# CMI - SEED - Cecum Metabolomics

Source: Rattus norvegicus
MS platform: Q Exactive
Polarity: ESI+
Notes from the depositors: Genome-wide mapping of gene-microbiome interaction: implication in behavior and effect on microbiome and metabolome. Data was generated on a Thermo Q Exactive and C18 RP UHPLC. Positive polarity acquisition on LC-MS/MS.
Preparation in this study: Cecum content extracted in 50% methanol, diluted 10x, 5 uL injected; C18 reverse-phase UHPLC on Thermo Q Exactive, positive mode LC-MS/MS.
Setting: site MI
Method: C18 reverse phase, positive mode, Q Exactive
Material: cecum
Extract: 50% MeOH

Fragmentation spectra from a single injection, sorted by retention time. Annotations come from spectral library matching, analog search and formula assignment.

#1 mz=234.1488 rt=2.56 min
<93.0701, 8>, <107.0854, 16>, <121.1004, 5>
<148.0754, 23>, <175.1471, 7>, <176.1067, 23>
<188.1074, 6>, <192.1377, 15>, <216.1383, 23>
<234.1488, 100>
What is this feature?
Composition C14H20NO2+; not identified further. Estimated probability 0.99.
Assigned peaks: 93.0701 = C7H9+; 107.0854 = C8H11+; 121.1004 = C9H13+; 148.0754 = C9H10NO+ (loss of C5H10O); 175.1471 = C13H19+ (loss of CHNO2); 176.1067 = C11H14NO+ (loss of C3H6O); 188.1074 = C12H14NO+ (loss of C2H6O); 192.1377 = C12H18NO+ (loss of C2H2O); 216.1383 = C14H18NO+ (loss of H2O); 234.1488 = C14H20NO2+ (precursor)

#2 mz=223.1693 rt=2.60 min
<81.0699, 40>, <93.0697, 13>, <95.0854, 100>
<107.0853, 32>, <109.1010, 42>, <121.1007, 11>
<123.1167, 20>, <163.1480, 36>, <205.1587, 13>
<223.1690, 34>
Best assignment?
Composition C14H23O2+; not identified further. Estimated probability 1.00.
Assigned peaks: 81.0699 = C6H9+; 93.0697 = C7H9+; 95.0854 = C7H11+; 107.0853 = C8H11+; 109.1010 = C8H13+; 121.1007 = C9H13+; 123.1167 = C9H15+; 163.1480 = C12H19+ (loss of C2H4O2); 205.1587 = C14H21O+ (loss of H2O); 223.1690 = C14H23O2+ (precursor)

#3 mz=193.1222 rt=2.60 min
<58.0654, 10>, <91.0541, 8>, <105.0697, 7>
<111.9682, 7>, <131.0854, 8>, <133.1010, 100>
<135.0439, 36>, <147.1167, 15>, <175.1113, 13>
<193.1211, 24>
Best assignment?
Composition C12H17O2+; not identified further. Estimated probability 1.00.
Assigned peaks: 91.0541 = C7H7+; 105.0697 = C8H9+ (loss of C4H8O2); 131.0854 = C10H11+ (loss of C2H6O2); 133.1010 = C10H13+ (loss of C2H4O2); 135.0439 = C8H7O2+ (loss of C4H10); 147.1167 = C11H15+ (loss of CH2O2); 175.1113 = C12H15O+ (loss of H2O); 193.1211 = C12H17O2+ (precursor)
Ranked candidates for C12H16O2 [M+H]+: CC(=O)OC1CC2CC1C1CC=CC21: 0.22; C=C(C)C1C=CC2(C)OC(=O)CC2C1: 0.06; none of these: 0.72

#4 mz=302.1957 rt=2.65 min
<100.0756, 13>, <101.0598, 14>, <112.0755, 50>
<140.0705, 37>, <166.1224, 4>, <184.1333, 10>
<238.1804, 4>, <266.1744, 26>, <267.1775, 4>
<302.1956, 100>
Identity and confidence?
C15H28NO5+; most likely C15H27NO5 as [M+H]+. No structure assigned. Estimated probability 0.92.
Assigned peaks: 100.0756 = C5H10NO+; 101.0598 = C5H9O2+; 112.0755 = C6H10NO+; 140.0705 = C7H10NO2+; 166.1224 = C10H16NO+; 184.1333 = C10H18NO2+; 238.1804 = C14H24NO2+ (loss of CH2O2 + H2O); 266.1744 = C15H24NO3+ (loss of 2 H2O); 302.1956 = C15H28NO5+ (precursor)

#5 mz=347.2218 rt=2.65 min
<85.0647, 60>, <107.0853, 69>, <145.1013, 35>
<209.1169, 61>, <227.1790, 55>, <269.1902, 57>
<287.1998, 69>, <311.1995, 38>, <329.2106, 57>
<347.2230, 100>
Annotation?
Composition C21H31O4+; not identified further. Estimated probability 1.00.
Assigned peaks: 85.0647 = C5H9O+; 107.0853 = C8H11+; 145.1013 = C11H13+; 209.1169 = C12H17O3+; 227.1790 = C17H23+; 269.1902 = C19H25O+ (loss of C2H6O3); 287.1998 = C19H27O2+ (loss of C2H4O2); 311.1995 = C21H27O2+ (loss of 2 H2O); 329.2106 = C21H29O3+ (loss of H2O); 347.2230 = C21H31O4+ (precursor)

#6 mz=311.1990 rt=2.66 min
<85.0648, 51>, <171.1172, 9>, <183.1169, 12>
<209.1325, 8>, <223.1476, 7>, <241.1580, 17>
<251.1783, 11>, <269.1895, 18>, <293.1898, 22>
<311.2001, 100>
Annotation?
Composition C21H27O2+; not identified further. Estimated probability 0.99.
Assigned peaks: 85.0648 = C5H9O+; 171.1172 = C13H15+; 183.1169 = C14H15+; 209.1325 = C16H17+; 223.1476 = C17H19+ (loss of C4H8O2); 241.1580 = C17H21O+ (loss of C4H6O); 251.1783 = C19H23+ (loss of C2H4O2); 269.1895 = C19H25O+ (loss of C2H2O); 293.1898 = C21H25O+ (loss of H2O); 311.2001 = C21H27O2+ (precursor)
Ranked candidates: CC(=O)C1CC=C2C3=C(CCC21C)C1(C)CCC(=O)C=C1CC3 as [M+H]+: 0.26; CC(=O)C1CCC2C3C=CC4=CC(=O)CCC4(C)C3C(O)CC12C as [M+H-H2O]+: 0.09; 12ss-Hydroxy-pregna-4,6-dien-3,20-dion, CC(=O)C1CCC2C3C=CC4=CC(=O)CCC4(C)C3CC(O)C12C as [M+H-H2O]+: 0.08; none of these: 0.57

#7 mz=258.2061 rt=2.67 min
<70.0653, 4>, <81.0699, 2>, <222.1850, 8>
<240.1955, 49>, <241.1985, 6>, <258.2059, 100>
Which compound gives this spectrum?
C14H28NO3+; most likely C14H27NO3 as [M+H]+. No structure assigned. Estimated probability 0.95.
Assigned peaks: 70.0653 = C4H8N+; 222.1850 = C14H24NO+ (loss of 2 H2O); 240.1955 = C14H26NO2+ (loss of H2O); 258.2059 = C14H28NO3+ (precursor)
Ranked candidates for C14H27NO3 [M+H]+: CC1NC(CCCCCCCC(=O)O)CCC1O: 0.21; none of these: 0.79

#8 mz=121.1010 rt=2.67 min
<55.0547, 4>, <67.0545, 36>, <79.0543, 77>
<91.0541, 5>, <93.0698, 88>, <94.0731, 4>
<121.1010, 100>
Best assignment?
Composition C9H13+; not identified further. Estimated probability 1.00.
Assigned peaks: 55.0547 = C4H7+ (loss of C5H6); 67.0545 = C5H7+ (loss of C4H6); 79.0543 = C6H7+ (loss of C3H6); 91.0541 = C7H7+ (loss of C2H6); 93.0698 = C7H9+ (loss of C2H4); 121.1010 = C9H13+ (precursor)

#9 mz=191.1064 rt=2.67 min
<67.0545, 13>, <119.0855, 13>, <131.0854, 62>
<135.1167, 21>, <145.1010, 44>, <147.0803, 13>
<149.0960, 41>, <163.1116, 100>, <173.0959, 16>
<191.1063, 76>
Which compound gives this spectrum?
Composition C12H15O2+; not identified further. Estimated probability 1.00.
Assigned peaks: 67.0545 = C5H7+; 119.0855 = C9H11+ (loss of C3H4O2); 131.0854 = C10H11+ (loss of C2H4O2); 135.1167 = C10H15+ (loss of C2O2); 145.1010 = C11H13+ (loss of CH2O2); 147.0803 = C10H11O+ (loss of C2H4O); 149.0960 = C10H13O+ (loss of C2H2O); 163.1116 = C11H15O+ (loss of CO); 173.0959 = C12H13O+ (loss of H2O); 191.1063 = C12H15O2+ (precursor)

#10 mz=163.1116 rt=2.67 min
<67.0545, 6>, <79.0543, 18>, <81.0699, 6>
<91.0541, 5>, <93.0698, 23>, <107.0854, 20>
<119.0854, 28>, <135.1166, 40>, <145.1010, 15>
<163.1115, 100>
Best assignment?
Composition C11H15O+; not identified further. Estimated probability 1.00.
Assigned peaks: 67.0545 = C5H7+ (loss of C6H8O); 79.0543 = C6H7+ (loss of C5H8O); 81.0699 = C6H9+ (loss of C5H6O); 91.0541 = C7H7+ (loss of C4H8O); 93.0698 = C7H9+ (loss of C4H6O); 107.0854 = C8H11+ (loss of C3H4O); 119.0854 = C9H11+ (loss of C2H4O); 135.1166 = C10H15+ (loss of CO); 145.1010 = C11H13+ (loss of H2O); 163.1115 = C11H15O+ (precursor)

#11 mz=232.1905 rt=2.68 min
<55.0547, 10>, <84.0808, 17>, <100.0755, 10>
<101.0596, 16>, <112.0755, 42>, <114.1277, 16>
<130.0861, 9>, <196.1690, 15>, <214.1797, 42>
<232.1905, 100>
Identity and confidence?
C12H26NO3+; most likely C12H25NO3 as [M+H]+. No structure assigned. Estimated probability 0.99.
Assigned peaks: 55.0547 = C4H7+; 84.0808 = C5H10N+; 100.0755 = C5H10NO+; 101.0596 = C5H9O2+; 112.0755 = C6H10NO+; 114.1277 = C7H16N+; 130.0861 = C6H12NO2+; 196.1690 = C12H22NO+ (loss of 2 H2O); 214.1797 = C12H24NO2+ (loss of H2O); 232.1905 = C12H26NO3+ (precursor)

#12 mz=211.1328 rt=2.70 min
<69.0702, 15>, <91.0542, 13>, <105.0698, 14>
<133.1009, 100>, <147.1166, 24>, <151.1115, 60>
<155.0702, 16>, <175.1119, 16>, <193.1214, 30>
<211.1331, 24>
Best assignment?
C12H18O3, seen as [M+H]+. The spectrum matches Jasmonic acid, CCC=CCC1C(=O)CCC1CC(=O)O (MSI level 2).
Assigned peaks: 69.0702 = C5H9+ (*CC=CCC); 91.0542 = C7H7+; 105.0698 = C8H9+; 133.1009 = C10H13+ (loss of C2H6O3); 147.1166 = C11H15+ (loss of CH2O2 + H2O); 151.1115 = C10H15O+ (*C1CCC(=O)C1CC=CCC); 155.0702 = C8H11O3+ (*CC1C(=O)CCC1CC(=O)O); 175.1119 = C12H15O+ (loss of 2 H2O); 193.1214 = C12H17O2+ (loss of H2O); 211.1331 = C12H19O3+ (precursor)

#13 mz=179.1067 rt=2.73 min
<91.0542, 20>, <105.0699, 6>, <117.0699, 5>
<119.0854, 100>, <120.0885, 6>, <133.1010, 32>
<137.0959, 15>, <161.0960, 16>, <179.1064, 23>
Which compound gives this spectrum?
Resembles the [M+H-H2O]+ spectrum of 3-hydroxy-4,6-nonadienoic acid (CCC=CC=CC(O)CC(=O)O, m/z 153.0910); the precursor differs by +C2H2. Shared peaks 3, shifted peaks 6. That gives C11H15O2+. Probably C2H2 more (two carbons and a double bond); the site is not known. Treat the relationship as a lead only.
Assigned peaks: 91.0542 = C7H7+ (loss of C4H8O2); 105.0699 = C8H9+ (loss of C3H6O2); 117.0699 = C9H9+ (loss of C2H6O2); 119.0854 = C9H11+ (loss of C2H4O2); 133.1010 = C10H13+ (loss of CH2O2); 137.0959 = C9H13O+ (loss of C2H2O); 161.0960 = C11H13O+ (loss of H2O); 179.1064 = C11H15O2+ (precursor)

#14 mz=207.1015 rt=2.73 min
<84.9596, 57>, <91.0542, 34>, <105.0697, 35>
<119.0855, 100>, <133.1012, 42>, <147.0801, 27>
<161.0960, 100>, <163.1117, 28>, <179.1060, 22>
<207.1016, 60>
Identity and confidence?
Composition C12H15O3+; not identified further. Estimated probability 1.00.
Assigned peaks: 91.0542 = C7H7+; 105.0697 = C8H9+; 119.0855 = C9H11+ (loss of C3H4O3); 133.1012 = C10H13+ (loss of C2H2O3); 147.0801 = C10H11O+ (loss of C2H4O2); 161.0960 = C11H13O+ (loss of CH2O2); 163.1117 = C11H15O+ (loss of CO2); 179.1060 = C11H15O2+ (loss of CO); 207.1016 = C12H15O3+ (precursor)
Ranked candidates for C12H14O3 [M+H]+: 4-methyl-2-oxatricyclo[6.3.1.04,12]dodec-7-ene-3,9-dione, CC12CCC=C3C(=O)CCC(OC1=O)C32: 0.08; 3a,4,5,6,9,10-hexahydro-1H-benzo[d][1]benzofuran-2,8-dione, O=C1C=C2CCCC3OC(=O)CC23CC1: 0.08; CC12CCC(=O)C1C1(C=CC(=O)O1)CC2: 0.06; none of these: 0.78

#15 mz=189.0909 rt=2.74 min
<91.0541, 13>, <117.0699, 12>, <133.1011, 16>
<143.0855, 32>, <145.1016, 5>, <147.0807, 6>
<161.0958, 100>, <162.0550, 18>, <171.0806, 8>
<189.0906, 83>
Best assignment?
Composition C12H13O2+; not identified further. Estimated probability 1.00.
Assigned peaks: 91.0541 = C7H7+ (loss of C5H6O2); 117.0699 = C9H9+ (loss of C3H4O2); 133.1011 = C10H13+ (loss of C2O2); 143.0855 = C11H11+ (loss of CH2O2); 145.1016 = C11H13+ (loss of CO2); 147.0807 = C10H11O+ (loss of C2H2O); 161.0958 = C11H13O+ (loss of CO); 171.0806 = C12H11O+ (loss of H2O); 189.0906 = C12H13O2+ (precursor)
Ranked candidates for C12H14O3 [M+H-H2O]+: 7-(5-oxocyclopenten-1-yl)hept-5-ynoic acid, O=C(O)CCCC#CCC1=CCCC1=O: 0.07; 9-butylidene-8,10-dioxatricyclo[4.3.1.01,6]dec-4-en-7-one, CCCC=C1OC(=O)C23C=CCCC12O3: 0.03; none of these: 0.90

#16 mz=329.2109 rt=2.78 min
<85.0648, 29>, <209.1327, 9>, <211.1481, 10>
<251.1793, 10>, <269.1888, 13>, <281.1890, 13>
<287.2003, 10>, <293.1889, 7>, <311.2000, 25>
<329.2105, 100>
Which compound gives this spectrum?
Composition C21H29O3+; not identified further. Estimated probability 1.00.
Assigned peaks: 85.0648 = C5H9O+; 209.1327 = C16H17+; 211.1481 = C16H19+; 251.1793 = C19H23+ (loss of C2H6O3); 269.1888 = C19H25O+ (loss of C2H4O2); 281.1890 = C20H25O+ (loss of CH4O2); 287.2003 = C19H27O2+ (loss of C2H2O); 293.1889 = C21H25O+ (loss of 2 H2O); 311.2000 = C21H27O2+ (loss of H2O); 329.2105 = C21H29O3+ (precursor)

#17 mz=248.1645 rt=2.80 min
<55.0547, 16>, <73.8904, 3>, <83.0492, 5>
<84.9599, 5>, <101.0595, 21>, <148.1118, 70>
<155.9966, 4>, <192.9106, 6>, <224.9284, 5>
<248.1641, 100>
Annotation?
Composition C15H22NO2+; not identified further. Estimated probability 0.95.
Assigned peaks: 55.0547 = C4H7+; 83.0492 = C5H7O+; 101.0595 = C5H9O2+; 148.1118 = C10H14N+; 248.1641 = C15H22NO2+ (precursor)

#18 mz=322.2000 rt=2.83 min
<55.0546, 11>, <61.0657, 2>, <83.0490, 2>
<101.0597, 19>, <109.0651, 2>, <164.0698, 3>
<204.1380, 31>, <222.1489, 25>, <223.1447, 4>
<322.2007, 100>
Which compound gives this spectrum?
Composition C18H28NO4+; not identified further. Estimated probability 1.00.
Assigned peaks: 55.0546 = C4H7+; 61.0657 = C3H9O+; 83.0490 = C5H7O+; 101.0597 = C5H9O2+; 109.0651 = C7H9O+; 164.0698 = C9H10NO2+; 204.1380 = C13H18NO+; 222.1489 = C13H20NO2+; 322.2007 = C18H28NO4+ (precursor)

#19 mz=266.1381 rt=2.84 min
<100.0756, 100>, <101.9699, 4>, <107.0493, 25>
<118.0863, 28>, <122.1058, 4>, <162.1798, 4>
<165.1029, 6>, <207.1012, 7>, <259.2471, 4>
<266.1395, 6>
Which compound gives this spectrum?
Composition C14H20NO4+; not identified further. Estimated probability 1.00.
Assigned peaks: 100.0756 = C5H10NO+; 107.0493 = C7H7O+; 118.0863 = C5H12NO2+; 207.1012 = C12H15O3+ (loss of C2H5NO); 266.1395 = C14H20NO4+ (precursor)

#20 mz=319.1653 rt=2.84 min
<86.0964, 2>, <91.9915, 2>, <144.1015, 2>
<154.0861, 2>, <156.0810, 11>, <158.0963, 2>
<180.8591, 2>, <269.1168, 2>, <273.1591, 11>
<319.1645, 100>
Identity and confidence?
Formula only (level 4): C17H22N2O4, [M+H]+.
Assigned peaks: 86.0964 = C5H12N+; 144.1015 = C7H14NO2+; 154.0861 = C8H12NO2+; 156.0810 = C11H10N+; 158.0963 = C11H12N+; 273.1591 = C16H21N2O2+ (loss of CH2O2); 319.1645 = C17H23N2O4+ (precursor)
